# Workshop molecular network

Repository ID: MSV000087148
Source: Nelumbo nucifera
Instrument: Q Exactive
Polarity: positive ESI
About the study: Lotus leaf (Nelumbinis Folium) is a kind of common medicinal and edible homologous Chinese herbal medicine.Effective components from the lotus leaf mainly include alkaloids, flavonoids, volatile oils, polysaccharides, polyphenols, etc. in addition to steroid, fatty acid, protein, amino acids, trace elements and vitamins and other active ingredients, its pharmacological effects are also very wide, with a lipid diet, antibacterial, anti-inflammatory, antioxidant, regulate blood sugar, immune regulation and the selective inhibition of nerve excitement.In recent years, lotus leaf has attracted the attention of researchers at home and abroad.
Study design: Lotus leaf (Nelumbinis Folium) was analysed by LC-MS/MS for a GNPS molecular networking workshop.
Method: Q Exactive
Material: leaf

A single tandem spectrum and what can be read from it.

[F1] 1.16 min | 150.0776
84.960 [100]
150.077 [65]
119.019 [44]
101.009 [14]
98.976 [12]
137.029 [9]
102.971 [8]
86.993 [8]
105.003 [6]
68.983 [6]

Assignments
F1 (150.0776): Not annotated.
